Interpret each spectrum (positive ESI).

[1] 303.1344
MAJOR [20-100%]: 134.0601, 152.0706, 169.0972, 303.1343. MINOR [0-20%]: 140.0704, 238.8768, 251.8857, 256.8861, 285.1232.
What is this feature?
Ion formula C16H19N2O4+; adduct and structure open. RT 3.0 min.
Annotated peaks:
  303.1343 = C16H19N2O4+ precursor
  285.1232 = C16H17N2O3+ loss of H2O
  169.0972 = C8H13N2O2+ loss of C8H6O2
  152.0706 = C8H10NO2+ loss of C8H9NO2
  134.0601 = C8H8NO+ loss of C8H11NO3

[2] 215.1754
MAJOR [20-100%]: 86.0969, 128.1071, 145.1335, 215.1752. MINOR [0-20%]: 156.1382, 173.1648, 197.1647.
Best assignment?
Ion formula C11H23N2O2+; adduct and structure open. Likely class: Carboxylic acids and derivatives. RT 3.1 min.
Annotated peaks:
  215.1752 = C11H23N2O2+ precursor
  173.1648 = C9H21N2O+ loss of C2H2O
  156.1382 = C9H18NO+ loss of C2H5NO
  145.1335 = C7H17N2O+ loss of C4H6O
  128.1071 = C7H14NO+ loss of C4H9NO
  86.0969 = C5H12N+ loss of C6H11NO2

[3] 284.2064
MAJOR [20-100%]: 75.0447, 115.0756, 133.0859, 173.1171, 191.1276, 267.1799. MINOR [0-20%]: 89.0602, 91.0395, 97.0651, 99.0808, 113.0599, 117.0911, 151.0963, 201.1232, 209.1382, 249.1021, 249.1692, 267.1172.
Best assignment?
Ion C12H30NO6+, likely [M+NH4]+ of C12H26O6; structure open. RT 3.2 min.
Candidates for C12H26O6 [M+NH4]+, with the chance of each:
  3-[2,3-bis(3-hydroxypropoxy)propoxy]propan-1-ol, OCCCOCC(COCCCO)OCCCO: 23%
  1-[2,3-bis(2-hydroxypropoxy)propoxy]propan-2-ol, CC(O)COCC(COCC(C)O)OCC(C)O: 10%
  something else: 67%
Annotated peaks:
  267.1799 = C12H27O6+ loss of NH3
  249.1692 = C12H25O5+ loss of H2O + NH3
  191.1276 = C9H19O4+ loss of C3H11NO2
  173.1171 = C9H17O3+ loss of C3H13NO3
  151.0963 = C6H15O4+ loss of C6H15NO2
  133.0859 = C6H13O3+ loss of C6H17NO3
  117.0911 = C6H13O2+ loss of C6H17NO4
  115.0756 = C6H11O2+ loss of C6H19NO4
  113.0599 = C6H9O2+ loss of C6H21NO4
  99.0808 = C6H11O+ loss of C6H19NO5
  97.0651 = C6H9O+ loss of C6H21NO5
  91.0395 = C3H7O3+ loss of C9H23NO3
  89.0602 = C4H9O2+ loss of C8H21NO4
  75.0447 = C3H7O2+

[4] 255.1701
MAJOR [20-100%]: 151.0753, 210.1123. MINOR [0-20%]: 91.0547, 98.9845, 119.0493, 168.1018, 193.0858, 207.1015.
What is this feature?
Ion C13H23N2O3+, likely [M+NH4]+ of C13H19NO3; structure open. RT 3.2 min.
Candidates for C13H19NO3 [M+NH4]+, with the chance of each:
  CCCC(=O)NCCc1ccc(O)c(OC)c1 (in silico): 15%
  COc1cc(CCNC(=O)C(C)C)ccc1O (in silico): 6%
  something else: 79%
Annotated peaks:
  210.1123 = C11H16NO3+ loss of C2H7N
  168.1018 = C9H14NO2+ loss of C4H9NO
  151.0753 = C9H11O2+ loss of C4H12N2O

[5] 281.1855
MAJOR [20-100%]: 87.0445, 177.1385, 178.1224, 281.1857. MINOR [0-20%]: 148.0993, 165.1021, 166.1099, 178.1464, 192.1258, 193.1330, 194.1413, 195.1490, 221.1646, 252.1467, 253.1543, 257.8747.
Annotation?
Ion C15H25N2O3+, likely [M+H]+ of C15H24N2O3; structure open. Likely class: Benzene and substituted derivatives. RT 3.2 min.
Annotated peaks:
  281.1857 = C15H25N2O3+ precursor
  221.1646 = C13H21N2O+ loss of C2H4O2
  195.1490 = C11H19N2O+ loss of C4H6O2
  178.1464 = C11H18N2+•
  178.1224 = C11H16NO+ loss of C4H9NO2
  177.1385 = C11H17N2+ loss of C4H8O3
  165.1021 = C9H13N2O+ loss of C6H12O2
  87.0445 = C4H7O2+ loss of C11H18N2O

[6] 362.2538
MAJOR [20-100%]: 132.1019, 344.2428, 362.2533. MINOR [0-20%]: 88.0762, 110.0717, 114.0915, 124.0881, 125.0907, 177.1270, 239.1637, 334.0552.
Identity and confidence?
Ion formula probably C18H36NO6+. RT 3.3 min.
Annotated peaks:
  362.2533 = C18H36NO6+ precursor
  344.2428 = C18H34NO5+ loss of H2O
  132.1019 = C6H14NO2+
  114.0915 = C6H12NO+

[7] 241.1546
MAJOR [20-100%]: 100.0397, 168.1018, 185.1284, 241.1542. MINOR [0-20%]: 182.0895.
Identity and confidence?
Ion C12H21N2O3+, likely [M+H]+ of C12H20N2O3; structure open. RT 3.3 min.
Annotated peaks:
  241.1542 = C12H21N2O3+ precursor
  185.1284 = C9H17N2O2+ loss of C3H4O
  168.1018 = C9H14NO2+ loss of C3H7NO
  100.0397 = C4H6NO2+ loss of C8H15NO

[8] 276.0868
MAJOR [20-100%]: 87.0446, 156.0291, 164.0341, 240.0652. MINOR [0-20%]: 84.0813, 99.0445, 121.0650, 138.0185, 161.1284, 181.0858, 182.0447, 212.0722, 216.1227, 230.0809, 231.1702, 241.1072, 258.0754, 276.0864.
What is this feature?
Ion formula probably C14H14NO5+. RT 3.5 min.
Annotated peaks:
  276.0864 = C14H14NO5+ precursor
  258.0754 = C14H12NO4+ loss of H2O
  240.0652 = C14H10NO3+ loss of 2 H2O
  230.0809 = C13H12NO3+ loss of CH2O2
  182.0447 = C8H8NO4+ loss of C6H6O
  164.0341 = C8H6NO3+ loss of C6H8O2
  156.0291 = C6H6NO4+ loss of C8H8O
  138.0185 = C6H4NO3+ loss of C8H10O2
  121.0650 = C8H9O+ loss of C6H5NO4
  99.0445 = C5H7O2+ loss of C9H7NO3
  87.0446 = C4H7O2+ loss of C10H7NO3

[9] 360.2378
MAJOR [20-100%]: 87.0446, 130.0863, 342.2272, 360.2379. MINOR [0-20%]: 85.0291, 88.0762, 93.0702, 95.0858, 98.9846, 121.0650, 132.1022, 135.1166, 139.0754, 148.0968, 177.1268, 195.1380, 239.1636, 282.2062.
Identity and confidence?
Ion C18H34NO6+, likely [M+H]+ of C18H33NO6; structure open. RT 3.5 min.
Annotated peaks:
  360.2379 = C18H34NO6+ precursor
  342.2272 = C18H32NO5+ loss of H2O
  282.2062 = C16H28NO3+ loss of C2H6O3
  239.1636 = C14H23O3+ loss of C4H11NO3
  177.1268 = C12H17O+ loss of C6H17NO5
  148.0968 = C6H14NO3+
  135.1166 = C10H15+
  130.0863 = C6H12NO2+
  121.0650 = C8H9O+
  95.0858 = C7H11+
  88.0762 = C4H10NO+
  87.0446 = C4H7O2+

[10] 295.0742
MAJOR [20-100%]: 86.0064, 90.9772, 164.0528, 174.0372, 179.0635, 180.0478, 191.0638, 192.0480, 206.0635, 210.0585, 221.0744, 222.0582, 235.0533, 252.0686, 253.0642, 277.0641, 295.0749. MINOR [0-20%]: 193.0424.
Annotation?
Ion formula probably C13H15N2O4S+. RT 3.5 min.
Annotated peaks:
  295.0749 = C13H15N2O4S+ precursor
  277.0641 = C13H13N2O3S+ loss of H2O
  253.0642 = C11H13N2O3S+ loss of C2H2O
  252.0686 = C12H14NO3S+ loss of HNCO
  235.0533 = C11H11N2O2S+ loss of C2H4O2
  222.0582 = C11H12NO2S+ loss of C2H3NO2
  221.0744 = C11H13N2OS+ loss of C2H2O3
  210.0585 = C10H12NO2S+ loss of C3H3NO2
  206.0635 = C11H12NOS+ loss of C2H3NO3
  193.0424 = C9H9N2OS+ loss of C4H6O3
  192.0480 = C10H10NOS+ loss of C3H5NO3
  191.0638 = C10H11N2S+ loss of C3H4O4
  180.0478 = C9H10NOS+ loss of C4H5NO3
  179.0635 = C9H11N2S+ loss of C4H4O4
  174.0372 = C10H8NS+ loss of C3H7NO4
  164.0528 = C9H10NS+ loss of C4H5NO4
  86.0064 = C3H4NS+

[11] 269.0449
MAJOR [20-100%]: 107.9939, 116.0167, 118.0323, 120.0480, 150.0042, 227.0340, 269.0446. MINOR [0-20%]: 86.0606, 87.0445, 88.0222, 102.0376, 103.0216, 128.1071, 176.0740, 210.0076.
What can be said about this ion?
Ion C8H17N2O2S3+, likely [M+H]+ of C8H16N2O2S3; structure open. Likely class: Carboxylic acids and derivatives. RT 3.5 min.
Candidates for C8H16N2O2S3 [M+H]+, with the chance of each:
  N-[2-(2-acetamidoethyltrisulfanyl)ethyl]acetamide, CC(=O)NCCSSSCCNC(C)=O: 48%
  something else: 52%
Annotated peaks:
  269.0446 = C8H17N2O2S3+ precursor
  227.0340 = C6H15N2OS3+ loss of C2H2O
  210.0076 = C6H12NOS3+ loss of C2H5NO
  150.0042 = C4H8NOS2+ loss of C4H9NOS
  128.1071 = C7H14NO+ loss of CH3NOS3
  120.0480 = C4H10NOS+ loss of C4H7NOS2
  118.0323 = C4H8NOS+ loss of C4H9NOS2
  116.0167 = C4H6NOS+ loss of C4H11NOS2
  107.9939 = C2H6NS2+ loss of C6H11NO2S
  102.0376 = C4H8NS+ loss of C4H9NO2S2
  86.0606 = C4H8NO+ loss of C4H9NOS3

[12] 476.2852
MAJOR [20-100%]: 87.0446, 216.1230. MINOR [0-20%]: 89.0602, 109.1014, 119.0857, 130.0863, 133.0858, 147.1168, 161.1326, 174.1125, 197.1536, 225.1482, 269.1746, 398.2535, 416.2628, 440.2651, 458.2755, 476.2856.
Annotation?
Ion formula probably C23H42NO9+. RT 3.6 min.
Annotated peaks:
  476.2856 = C23H42NO9+ precursor
  458.2755 = C23H40NO8+ loss of H2O
  440.2651 = C23H38NO7+ loss of 2 H2O
  398.2535 = C21H36NO6+ loss of C2H6O3
  269.1746 = C15H25O4+
  225.1482 = C13H21O3+
  216.1230 = C10H18NO4+
  174.1125 = C8H16NO3+
  130.0863 = C6H12NO2+
  89.0602 = C4H9O2+
  87.0446 = C4H7O2+

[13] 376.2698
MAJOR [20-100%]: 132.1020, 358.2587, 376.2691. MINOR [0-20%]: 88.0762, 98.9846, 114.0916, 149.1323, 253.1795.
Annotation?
Ion formula probably C19H38NO6+. RT 3.6 min.
Annotated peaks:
  376.2691 = C19H38NO6+ precursor
  358.2587 = C19H36NO5+ loss of H2O
  132.1020 = C6H14NO2+
  114.0916 = C6H12NO+
  88.0762 = C4H10NO+

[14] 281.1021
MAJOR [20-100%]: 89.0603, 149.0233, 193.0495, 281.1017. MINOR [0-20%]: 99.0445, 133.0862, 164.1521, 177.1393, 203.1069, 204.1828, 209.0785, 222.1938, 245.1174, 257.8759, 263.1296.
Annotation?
Ion formula C14H17O6+; adduct and structure open. RT 3.8 min.
Candidates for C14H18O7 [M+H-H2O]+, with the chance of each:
  2-[2-[2-(2-hydroxyethoxy)ethoxy]ethoxycarbonyl]benzoic acid, O=C(O)c1ccccc1C(=O)OCCOCCOCCO: 30%
  4-[2-[2-(2-hydroxyethoxy)ethoxy]ethoxycarbonyl]benzoic acid, O=C(O)c1ccc(C(=O)OCCOCCOCCO)cc1: 5%
  O=C(OCCO)c1ccccc1C(=O)OCCOCCO (in silico): 4%
  something else: 61%
Annotated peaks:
  281.1017 = C14H17O6+ precursor
  193.0495 = C10H9O4+ loss of C4H8O2
  149.0233 = C8H5O3+ loss of C6H12O3
  133.0862 = C6H13O3+ loss of C8H4O3
  99.0445 = C5H7O2+ loss of C9H10O4
  89.0603 = C4H9O2+ loss of C10H8O4

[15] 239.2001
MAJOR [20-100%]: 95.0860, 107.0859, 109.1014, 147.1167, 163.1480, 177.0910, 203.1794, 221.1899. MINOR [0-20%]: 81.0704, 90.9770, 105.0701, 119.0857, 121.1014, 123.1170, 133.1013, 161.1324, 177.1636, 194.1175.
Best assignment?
Ion formula C15H27O2+; adduct and structure open. Likely class: Prenol lipids. RT 3.8 min.
Annotated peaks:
  221.1899 = C15H25O+ loss of H2O
  203.1794 = C15H23+ loss of 2 H2O
  177.1636 = C13H21+ loss of C2H6O2
  163.1480 = C12H19+ loss of C3H8O2
  161.1324 = C12H17+ loss of C3H10O2
  123.1170 = C9H15+ loss of C6H12O2
  121.1014 = C9H13+ loss of C6H14O2
  119.0857 = C9H11+ loss of C6H16O2
  109.1014 = C8H13+ loss of C7H14O2
  107.0859 = C8H11+ loss of C7H16O2
  105.0701 = C8H9+ loss of C7H18O2
  95.0860 = C7H11+ loss of C8H16O2
  81.0704 = C6H9+ loss of C9H18O2

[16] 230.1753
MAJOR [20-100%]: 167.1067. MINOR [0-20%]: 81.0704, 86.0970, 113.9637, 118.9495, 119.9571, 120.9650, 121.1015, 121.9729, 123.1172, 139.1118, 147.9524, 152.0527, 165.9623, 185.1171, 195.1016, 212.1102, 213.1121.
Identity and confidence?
Ion C12H24NO3+, likely [M+NH4]+ of C12H20O3; structure open. RT 3.8 min.
Annotated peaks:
  185.1171 = C10H17O3+ loss of C2H7N
  167.1067 = C10H15O2+ loss of C2H9NO
  139.1118 = C9H15O+ loss of C3H9NO2
  123.1172 = C9H15+ loss of C3H9NO3
  121.1015 = C9H13+ loss of C3H11NO3

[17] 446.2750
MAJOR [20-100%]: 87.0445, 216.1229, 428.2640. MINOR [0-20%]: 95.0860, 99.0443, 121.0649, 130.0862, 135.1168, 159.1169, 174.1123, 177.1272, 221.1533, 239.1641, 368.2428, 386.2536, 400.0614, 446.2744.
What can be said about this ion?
Ion formula probably C22H40NO8+. RT 3.9 min.
Annotated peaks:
  446.2744 = C22H40NO8+ precursor
  428.2640 = C22H38NO7+ loss of H2O
  368.2428 = C20H34NO5+ loss of C2H6O3
  239.1641 = C14H23O3+
  216.1229 = C10H18NO4+
  130.0862 = C6H12NO2+
  87.0445 = C4H7O2+

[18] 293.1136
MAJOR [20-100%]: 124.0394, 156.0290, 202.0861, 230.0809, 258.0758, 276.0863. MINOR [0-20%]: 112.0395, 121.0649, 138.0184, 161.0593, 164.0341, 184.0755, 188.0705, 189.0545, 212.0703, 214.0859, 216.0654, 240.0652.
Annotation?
Ion formula probably C14H17N2O5+. RT 3.9 min.
Annotated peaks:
  276.0863 = C14H14NO5+ loss of NH3
  258.0758 = C14H12NO4+ loss of H2O + NH3
  240.0652 = C14H10NO3+ loss of 2 H2O + NH3
  230.0809 = C13H12NO3+ loss of CH5NO2
  216.0654 = C12H10NO3+ loss of C2H7NO2
  214.0859 = C13H12NO2+ loss of CH5NO3
  212.0703 = C13H10NO2+ loss of CH7NO3
  202.0861 = C12H12NO2+ loss of C2H5NO3
  189.0545 = C11H9O3+ loss of C3H8N2O2
  164.0341 = C8H6NO3+ loss of C6H11NO2
  156.0290 = C6H6NO4+ loss of C8H11NO
  138.0184 = C6H4NO3+ loss of C8H13NO2
  124.0394 = C6H6NO2+ loss of C8H11NO3
  112.0395 = C5H6NO2+ loss of C9H11NO3

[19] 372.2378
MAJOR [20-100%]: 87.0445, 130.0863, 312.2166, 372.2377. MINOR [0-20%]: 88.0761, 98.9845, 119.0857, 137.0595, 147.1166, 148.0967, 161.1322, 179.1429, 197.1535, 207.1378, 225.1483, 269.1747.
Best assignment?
Ion formula C19H34NO6+; adduct and structure open. RT 3.9 min.
Annotated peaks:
  372.2377 = C19H34NO6+ precursor
  312.2166 = C17H30NO4+ loss of C2H4O2
  269.1747 = C15H25O4+ loss of C4H9NO2
  225.1483 = C13H21O3+ loss of C6H13NO3
  197.1535 = C12H21O2+ loss of C7H13NO4
  161.1322 = C12H17+
  148.0967 = C6H14NO3+
  130.0863 = C6H12NO2+
  88.0761 = C4H10NO+
  87.0445 = C4H7O2+

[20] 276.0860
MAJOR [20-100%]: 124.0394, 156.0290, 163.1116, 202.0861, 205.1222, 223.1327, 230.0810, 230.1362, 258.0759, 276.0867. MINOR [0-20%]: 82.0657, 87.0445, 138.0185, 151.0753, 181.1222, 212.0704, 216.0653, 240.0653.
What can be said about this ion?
Ion formula C14H14NO5+; adduct and structure open. May be an in-source fragment of scan 18. RT 4.0 min.
Annotated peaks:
  276.0867 = C14H14NO5+ precursor
  258.0759 = C14H12NO4+ loss of H2O
  240.0653 = C14H10NO3+ loss of 2 H2O
  230.0810 = C13H12NO3+ loss of CH2O2
  216.0653 = C12H10NO3+ loss of C2H4O2
  212.0704 = C13H10NO2+ loss of CH2O2 + H2O
  202.0861 = C12H12NO2+ loss of C2H2O3
  156.0290 = C6H6NO4+ loss of C8H8O
  151.0753 = C9H11O2+ loss of C5H3NO3
  138.0185 = C6H4NO3+ loss of C8H10O2
  124.0394 = C6H6NO2+ loss of C8H8O3
  87.0445 = C4H7O2+ loss of C10H7NO3
  82.0657 = C5H8N+ loss of C9H6O5

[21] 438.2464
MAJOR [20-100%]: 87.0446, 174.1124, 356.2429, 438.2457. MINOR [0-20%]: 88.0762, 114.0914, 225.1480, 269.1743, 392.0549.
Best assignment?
Ion formula C18H41KNO8+; adduct and structure open. This ion alone may not settle the call. RT 4.0 min.
Annotated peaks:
  438.2457 = C18H41KNO8+ precursor
  269.1743 = C15H25O4+ loss of C3H16KNO4
  174.1124 = C8H16NO3+
  114.0914 = C6H12NO+
  88.0762 = C4H10NO+
  87.0446 = C4H7O2+

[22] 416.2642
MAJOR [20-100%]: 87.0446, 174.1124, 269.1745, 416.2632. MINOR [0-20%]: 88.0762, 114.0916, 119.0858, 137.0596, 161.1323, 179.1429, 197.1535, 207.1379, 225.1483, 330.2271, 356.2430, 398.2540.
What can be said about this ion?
Ion C21H38NO7+, likely [M+H]+ of C21H37NO7; structure open. RT 4.0 min.
Annotated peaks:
  416.2632 = C21H38NO7+ precursor
  356.2430 = C19H34NO5+ loss of C2H4O2
  269.1745 = C15H25O4+ loss of C6H13NO3
  225.1483 = C13H21O3+ loss of C8H17NO4
  197.1535 = C12H21O2+
  174.1124 = C8H16NO3+
  88.0762 = C4H10NO+
  87.0446 = C4H7O2+

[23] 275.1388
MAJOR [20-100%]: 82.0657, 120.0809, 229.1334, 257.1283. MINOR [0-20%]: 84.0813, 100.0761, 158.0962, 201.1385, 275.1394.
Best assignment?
Ion C15H19N2O3+, likely [M+H]+ of C15H18N2O3; structure open. Likely class: Carboxylic acids and derivatives. RT 4.0 min.
Annotated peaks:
  275.1394 = C15H19N2O3+ precursor
  257.1283 = C15H17N2O2+ loss of H2O
  229.1334 = C14H17N2O+ loss of CH2O2
  120.0809 = C8H10N+ loss of C7H9NO3
  100.0761 = C5H10NO+ loss of C10H9NO2
  82.0657 = C5H8N+ loss of C10H11NO3

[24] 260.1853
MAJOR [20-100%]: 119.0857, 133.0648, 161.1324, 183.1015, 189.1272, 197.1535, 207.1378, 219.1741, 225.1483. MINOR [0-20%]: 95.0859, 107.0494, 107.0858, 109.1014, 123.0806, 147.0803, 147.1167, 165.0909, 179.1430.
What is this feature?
Ion formula C13H26NO4+; adduct and structure open. RT 4.0 min.
Annotated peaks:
  225.1483 = C13H21O3+ loss of H2O + NH3
  207.1378 = C13H19O2+ loss of 2 H2O + NH3
  197.1535 = C12H21O2+ loss of CH5NO2
  189.1272 = C13H17O+ loss of H9NO3
  183.1015 = C10H15O3+ loss of C3H11NO
  179.1430 = C12H19O+ loss of CH7NO3
  165.0909 = C10H13O2+ loss of C3H13NO2
  161.1324 = C12H17+ loss of CH9NO4
  147.1167 = C11H15+ loss of C2H11NO4
  147.0803 = C10H11O+ loss of C3H15NO3
  133.0648 = C9H9O+ loss of C4H17NO3
  123.0806 = C8H11O+ loss of C5H15NO3
  119.0857 = C9H11+ loss of C4H15NO4
  109.1014 = C8H13+ loss of C5H13NO4
  107.0858 = C8H11+ loss of C5H15NO4
  107.0494 = C7H7O+ loss of C6H19NO3
  95.0859 = C7H11+ loss of C6H15NO4

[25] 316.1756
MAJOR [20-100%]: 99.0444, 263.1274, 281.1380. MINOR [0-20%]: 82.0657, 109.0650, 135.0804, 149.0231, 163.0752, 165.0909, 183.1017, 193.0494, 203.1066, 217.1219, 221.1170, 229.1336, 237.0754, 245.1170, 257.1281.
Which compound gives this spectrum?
Ion C15H26NO6+, likely [M+NH4]+ of C15H22O6; structure open. RT 4.0 min.
Annotated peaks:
  281.1380 = C15H21O5+ loss of H2O + NH3
  263.1274 = C15H19O4+ loss of 2 H2O + NH3
  245.1170 = C15H17O3+ loss of H9NO3
  221.1170 = C13H17O3+ loss of C2H9NO3
  203.1066 = C13H15O2+ loss of C2H11NO4
  165.0909 = C10H13O2+ loss of C5H13NO4
  163.0752 = C10H11O2+ loss of C5H15NO4
  99.0444 = C5H7O2+

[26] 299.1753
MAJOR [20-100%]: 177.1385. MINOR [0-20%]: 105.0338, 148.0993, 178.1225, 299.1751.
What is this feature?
Ion formula C18H23N2O2+; adduct and structure open. RT 4.1 min.
Annotated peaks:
  299.1751 = C18H23N2O2+ precursor
  177.1385 = C11H17N2+ loss of C7H6O2
  105.0338 = C7H5O+ loss of C11H18N2O

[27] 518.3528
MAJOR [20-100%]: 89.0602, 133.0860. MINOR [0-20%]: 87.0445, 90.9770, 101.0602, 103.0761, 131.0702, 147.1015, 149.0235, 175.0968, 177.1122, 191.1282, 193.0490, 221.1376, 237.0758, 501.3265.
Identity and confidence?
Ion C23H52NO11+, likely [M+NH4]+ of C23H48O11; structure open. RT 4.1 min.
Annotated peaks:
  193.0490 = C10H9O4+
  177.1122 = C8H17O4+
  149.0235 = C8H5O3+
  147.1015 = C7H15O3+
  133.0860 = C6H13O3+
  131.0702 = C6H11O3+
  103.0761 = C5H11O2+
  89.0602 = C4H9O2+
  87.0445 = C4H7O2+

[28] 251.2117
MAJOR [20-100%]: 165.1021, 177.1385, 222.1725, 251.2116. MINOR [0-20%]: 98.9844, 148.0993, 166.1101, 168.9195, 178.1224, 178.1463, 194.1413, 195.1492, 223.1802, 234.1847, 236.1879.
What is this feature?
Ion C15H27N2O+, likely [M+H]+ of C15H26N2O; structure open. RT 4.1 min.
Annotated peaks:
  251.2116 = C15H27N2O+ precursor
  223.1802 = C13H23N2O+ loss of C2H4
  222.1725 = C13H22N2O+•
  178.1463 = C11H18N2+•
  178.1224 = C11H16NO+ loss of C4H11N
  177.1385 = C11H17N2+ loss of C4H10O
  165.1021 = C9H13N2O+ loss of C6H14

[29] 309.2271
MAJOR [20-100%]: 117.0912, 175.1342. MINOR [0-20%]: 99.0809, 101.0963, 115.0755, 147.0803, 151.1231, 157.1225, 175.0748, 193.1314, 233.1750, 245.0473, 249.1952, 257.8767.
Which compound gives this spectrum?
Ion C15H33O6+, likely [M+H]+ of C15H32O6; structure open. Likely class: Organooxygen compounds. RT 4.2 min.
Candidates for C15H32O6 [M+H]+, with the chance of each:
  PPG (5), CC(O)COC(C)COC(C)COC(C)COC(C)CO: 20%
  OCCCOCCCOCCCOCCCOCCCO: 10%
  CC(O)COCC(C)OC(C)COCC(C)OC(C)CO: 8%
  CC(O)COC(C)COCC(C)OCC(C)OCC(C)O: 5%
  CC(O)COCC(C)OCC(C)OCC(C)OCC(C)O (in silico): 3%
  something else: 54%
Annotated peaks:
  147.0803 = C10H11O+ loss of C5H22O5
  117.0912 = C6H13O2+ loss of C9H20O4
  115.0755 = C6H11O2+ loss of C9H22O4
  99.0809 = C6H11O+

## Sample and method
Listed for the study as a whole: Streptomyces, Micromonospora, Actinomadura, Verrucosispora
Acquired on: Q Exactive
Run details: strain: PTE-001; material: bacterial culture crude extract; extract: ethyl acetate; time: 7 days; medium: medium A1; method: Q Exactive, C18, positive mode
Study: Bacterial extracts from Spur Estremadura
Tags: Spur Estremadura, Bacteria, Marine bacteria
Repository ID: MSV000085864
